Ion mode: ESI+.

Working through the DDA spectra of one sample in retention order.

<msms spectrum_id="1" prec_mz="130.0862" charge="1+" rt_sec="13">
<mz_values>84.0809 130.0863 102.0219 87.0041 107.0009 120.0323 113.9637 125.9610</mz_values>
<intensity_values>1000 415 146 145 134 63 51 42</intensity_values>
<label>"C5H10N+ loss of CH2O2" "precursor" "" "" "" "" "" ""</label>
</msms>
Ion C6H12NO2+, likely [M+H]+ of C6H11NO2; structure open. (p = 0.94).
Chance of each structure for C6H11NO2 [M+H]+: Pipecolic acid, O=C(O)C1CCCCN1 (0.12) | cycloleucine, NC1(C(=O)O)CCCC1 (0.05) | 2-iminohexanoic acid, CCCCC(=N)C(=O)O (0.03) | something else (0.80)

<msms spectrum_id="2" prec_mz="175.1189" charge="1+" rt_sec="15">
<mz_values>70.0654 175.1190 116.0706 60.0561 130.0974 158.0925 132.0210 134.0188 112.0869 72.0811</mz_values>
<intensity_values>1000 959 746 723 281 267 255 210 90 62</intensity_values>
<label>"C4H8N+ loss of C2H7N3O2" "precursor" "C5H10NO2+ (*CCCC(N)C(=O)O)" "" "C5H12N3O+ loss of CH3NO" "C6H12N3O2+ loss of NH3" "" "" "C5H10N3+ loss of CH5NO2" "C4H10N+ loss of C2H5N3O2"</label>
</msms>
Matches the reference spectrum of Arginine. Formula C6H14N4O2, ion [M+H]+, structure C(CNC(=N)N)CC(N)C(=O)O.

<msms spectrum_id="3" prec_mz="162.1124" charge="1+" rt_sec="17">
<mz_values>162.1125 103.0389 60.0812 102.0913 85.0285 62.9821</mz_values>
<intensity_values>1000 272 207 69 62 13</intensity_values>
<label>"precursor" "C4H7O3+ loss of C3H9N" "C3H10N+ loss of C4H6O3" "C5H12NO+ loss of C2H4O2" "C4H5O2+ loss of C3H11NO" ""</label>
</msms>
The ion is C7H16NO3+. (p = 1.00)

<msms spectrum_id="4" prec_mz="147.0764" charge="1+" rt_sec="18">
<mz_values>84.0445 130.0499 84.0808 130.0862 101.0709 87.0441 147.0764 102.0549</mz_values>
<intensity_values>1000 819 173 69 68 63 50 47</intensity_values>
<label>"C4H6NO+ loss of CH5NO2" "C5H8NO3+ loss of NH3" "" "" "C4H9N2O+ loss of CH2O2" "" "precursor" "C4H8NO2+ loss of CH3NO"</label>
</msms>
Putatively Glutamine (C5H10N2O3, [M+H]+): NC(CCC(N)=O)C(=O)O

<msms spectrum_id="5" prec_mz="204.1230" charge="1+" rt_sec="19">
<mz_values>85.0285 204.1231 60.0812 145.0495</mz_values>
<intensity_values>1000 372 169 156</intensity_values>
<label>"C4H5O2+ loss of C5H13NO2" "precursor" "C3H10N+ loss of C6H8O4" "C6H9O4+ loss of C3H9N"</label>
</msms>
The ion is C9H18NO4+. (p = 1.00)

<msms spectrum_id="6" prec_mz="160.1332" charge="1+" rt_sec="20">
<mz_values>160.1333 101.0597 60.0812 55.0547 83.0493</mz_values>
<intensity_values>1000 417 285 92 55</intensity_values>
<label>"precursor" "C5H9O2+ loss of C3H9N" "C3H10N+ loss of C5H8O2" "C4H7+ loss of C4H11NO2" "C5H7O+ loss of C3H11NO"</label>
</msms>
The ion is C8H18NO2+. (p = 1.00)

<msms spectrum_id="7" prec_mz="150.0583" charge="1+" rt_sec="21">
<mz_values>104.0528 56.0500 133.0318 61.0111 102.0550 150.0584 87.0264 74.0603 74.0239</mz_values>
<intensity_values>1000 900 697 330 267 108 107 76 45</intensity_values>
<label>"C4H10NS+ loss of CH2O2" "C3H6N+ loss of C2H6O2S" "C5H9O2S+ loss of NH3" "C2H5S+ loss of C3H7NO2" "C4H8NO2+ loss of CH4S" "precursor" "C4H7S+ loss of CH5NO2" "C3H8NO+ loss of C2H4OS" "C2H4NO2+ loss of C3H8S"</label>
</msms>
Level 2: Methionine | C5H11NO2S | [M+H]+ | CSCCC(N)C(=O)O

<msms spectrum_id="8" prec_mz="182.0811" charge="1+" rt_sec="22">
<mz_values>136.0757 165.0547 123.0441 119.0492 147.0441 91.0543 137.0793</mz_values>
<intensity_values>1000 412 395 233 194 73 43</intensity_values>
<label>"C8H10NO+ loss of CH2O2" "C9H9O3+ loss of NH3" "C7H7O2+ loss of C2H5NO" "C8H7O+ loss of CH5NO2" "C9H7O2+ loss of H2O + NH3" "C7H7+ loss of C2H5NO3" ""</label>
</msms>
Putatively Tyrosine (C9H11NO3, [M+H]+): NC(Cc1ccc(O)cc1)C(=O)O

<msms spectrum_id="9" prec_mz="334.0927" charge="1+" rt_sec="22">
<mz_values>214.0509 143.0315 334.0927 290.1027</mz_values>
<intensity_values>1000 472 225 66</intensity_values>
<label>"C7H13NNaO3S+ loss of C4H8O4" "C4H8NaO4+ loss of C7H13NO3S" "precursor" "C10H21NNaO5S+ loss of CO2"</label>
</msms>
Ion C11H21NNaO7S+, likely [M+Na]+ of C11H21NO7S; structure open. (p = 0.94).
Chance of each structure for C11H21NO7S [M+Na]+: CSCCC(NC(C=O)C(O)C(O)C(O)CO)C(=O)O (in silico) (0.12) | something else (0.88)

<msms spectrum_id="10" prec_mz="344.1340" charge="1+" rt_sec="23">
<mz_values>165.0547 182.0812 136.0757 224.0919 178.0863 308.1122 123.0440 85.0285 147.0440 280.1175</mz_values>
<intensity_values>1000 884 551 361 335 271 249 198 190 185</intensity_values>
<label>"C9H9O3+ loss of C6H13NO5" "C9H12NO3+ loss of C6H10O5" "C8H10NO+" "C11H14NO4+ loss of C4H8O4" "C10H12NO2+ loss of C5H10O6" "C15H18NO6+ loss of 2 H2O" "C7H7O2+" "C4H5O2+" "C9H7O2+ loss of C6H15NO6" "C14H18NO5+ loss of CH2O2 + H2O"</label>
</msms>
The ion is C15H22NO8+. (p = 1.00)

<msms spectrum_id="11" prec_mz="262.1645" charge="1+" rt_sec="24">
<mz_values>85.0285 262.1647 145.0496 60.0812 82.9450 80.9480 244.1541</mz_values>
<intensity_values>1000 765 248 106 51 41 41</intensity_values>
<label>"C4H5O2+ loss of C8H19NO3" "precursor" "C6H9O4+ loss of C6H15NO" "C3H10N+" "" "" "C12H22NO4+ loss of H2O"</label>
</msms>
Lipid: CAR 5:0;O (C12H23NO5, [M+H]+).

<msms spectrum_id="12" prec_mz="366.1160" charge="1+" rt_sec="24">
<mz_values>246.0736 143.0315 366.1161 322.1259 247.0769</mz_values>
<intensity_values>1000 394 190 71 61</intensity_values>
<label>"C11H13NNaO4+ loss of C4H8O4" "C4H8NaO4+" "precursor" "C14H21NNaO6+ loss of CO2" ""</label>
</msms>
Ion C15H21NNaO8+, likely [M+Na]+ of C15H21NO8; structure open. (p = 0.99).
Chance of each structure for C15H21NO8 [M+Na]+: O=CC(NC(Cc1ccc(O)cc1)C(=O)O)C(O)C(O)C(O)CO (in silico) (0.09) | N-(1-deoxy-fructopyranos-1-yl)-tyrosine betaine, O=C(O)C(Cc1ccc(O)cc1)NCC1(O)OCC(O)C(O)C1O (0.07) | O=C(O)C(Cc1ccc(O)cc1)N=CC(O)C(O)C(O)C(O)CO (in silico) (0.03) | something else (0.81)

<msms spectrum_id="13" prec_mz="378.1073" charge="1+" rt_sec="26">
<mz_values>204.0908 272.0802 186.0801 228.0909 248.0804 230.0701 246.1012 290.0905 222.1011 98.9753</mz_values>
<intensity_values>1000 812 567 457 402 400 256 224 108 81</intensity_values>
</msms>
Not annotated.

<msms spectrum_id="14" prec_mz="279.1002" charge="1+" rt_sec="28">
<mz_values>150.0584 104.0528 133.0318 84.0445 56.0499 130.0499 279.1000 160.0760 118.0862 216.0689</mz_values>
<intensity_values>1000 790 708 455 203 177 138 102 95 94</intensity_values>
<label>"C5H12NO2S+ loss of C5H7NO3" "C4H10NS+ loss of C6H9NO5" "C5H9O2S+ (*C(CCSC)C(=O)O)" "C4H6NO+ loss of C6H13NO4S" "C3H6N+" "C5H8NO3+ loss of C5H11NO2S" "precursor" "" "" "C9H14NO3S+ loss of CH5NO2"</label>
</msms>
C10H18N2O5S, seen as [M+H]+. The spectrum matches gamma-Glutamylmethionine, CSCCC(N=C(O)CCC(N)C(=O)O)C(=O)O (MSI level 2).

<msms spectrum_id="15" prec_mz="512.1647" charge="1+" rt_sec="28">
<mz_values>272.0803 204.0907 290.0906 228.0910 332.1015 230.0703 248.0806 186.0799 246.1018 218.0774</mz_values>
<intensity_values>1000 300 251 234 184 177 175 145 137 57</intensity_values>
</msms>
No annotation.

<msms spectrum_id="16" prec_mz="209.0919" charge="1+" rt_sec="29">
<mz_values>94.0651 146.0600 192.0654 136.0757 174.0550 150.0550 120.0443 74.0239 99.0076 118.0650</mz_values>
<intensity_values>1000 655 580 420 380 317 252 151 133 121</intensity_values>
<label>"C6H8N+ (*c1ccccc1N)" "C9H8NO+ loss of CH5NO2" "C10H10NO3+ loss of NH3" "C8H10NO+ (*CC(=O)c1ccccc1N)" "C10H8NO2+ loss of H2O + NH3" "C8H8NO2+ loss of C2H5NO" "C7H6NO+ (*C(=O)c1ccccc1N)" "C2H4NO2+ loss of C8H9NO" "C4H3O3+ loss of C6H10N2" "C8H8N+ loss of C2H5NO3"</label>
</msms>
Neutral formula C10H12N2O3 ([M+H]+); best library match Kynurenine, SMILES Nc1ccccc1C(=O)CC(N)C(=O)O.

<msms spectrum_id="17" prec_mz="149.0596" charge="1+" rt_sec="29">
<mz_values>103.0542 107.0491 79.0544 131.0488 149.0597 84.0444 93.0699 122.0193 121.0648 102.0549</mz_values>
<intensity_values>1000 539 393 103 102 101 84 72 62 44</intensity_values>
<label>"C8H7+ loss of CH2O2" "C7H7O+ loss of C2H2O" "C6H7+ loss of C3H2O2" "C9H7O+ loss of H2O" "precursor" "" "C7H9+ loss of C2O2" "" "C8H9O+ loss of CO" ""</label>
</msms>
Ion C9H9O2+, likely [M+H]+ of C9H8O2; structure open. (p = 0.98)

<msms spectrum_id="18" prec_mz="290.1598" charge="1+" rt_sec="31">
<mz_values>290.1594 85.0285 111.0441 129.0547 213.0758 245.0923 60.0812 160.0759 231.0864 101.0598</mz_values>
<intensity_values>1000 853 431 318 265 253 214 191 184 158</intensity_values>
<label>"precursor" "C4H5O2+" "C6H7O2+ loss of C7H17NO4" "C6H9O3+ loss of C7H15NO3" "C10H13O5+ loss of C3H11NO" "" "C3H10N+" "C10H10NO+ loss of C3H14O5" "C10H15O6+ loss of C3H9N" "C5H9O2+ loss of C8H15NO4"</label>
</msms>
CAR 6:1;O2, C13H23NO6, [M+H]+; acylcarnitine by its class-specific fragments.

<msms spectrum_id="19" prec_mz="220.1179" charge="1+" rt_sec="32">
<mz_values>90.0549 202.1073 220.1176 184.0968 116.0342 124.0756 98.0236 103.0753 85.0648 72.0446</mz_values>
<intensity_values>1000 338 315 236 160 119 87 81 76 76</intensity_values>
<label>"C3H8NO2+ loss of C6H10O3" "C9H16NO4+ loss of H2O" "precursor" "C9H14NO3+ loss of 2 H2O" "C4H6NO3+ (*C(=O)NCCC(=O)O)" "C7H10NO+ loss of C2H8O4" "C4H4NO2+ loss of C5H14O3" "C5H11O2+ (*C(O)C(C)(C)CO)" "C5H9O+ loss of C4H9NO4" "C3H6NO+ loss of C6H12O4"</label>
</msms>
[M+H]+ of pantothenic acid (C9H17NO5); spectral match. CC(C)(CO)C(O)C(=O)NCCC(=O)O

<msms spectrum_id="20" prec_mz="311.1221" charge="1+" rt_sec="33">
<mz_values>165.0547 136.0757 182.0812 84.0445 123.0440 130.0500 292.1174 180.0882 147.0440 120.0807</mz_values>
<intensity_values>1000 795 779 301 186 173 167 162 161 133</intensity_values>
<label>"C9H9O3+ loss of C5H10N2O3" "C8H10NO+ loss of C6H9NO5" "C9H12NO3+ loss of C5H7NO3" "C4H6NO+" "C7H7O2+ loss of C7H12N2O4" "C5H8NO3+ loss of C9H11NO3" "" "" "C9H7O2+ loss of C5H12N2O4" ""</label>
</msms>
Level 3: C14H18N2O6 | [M+H]+ | Glutamyltyrosine or isomer | NC(CCC(O)=NC(Cc1ccc(O)cc1)C(=O)O)C(=O)O
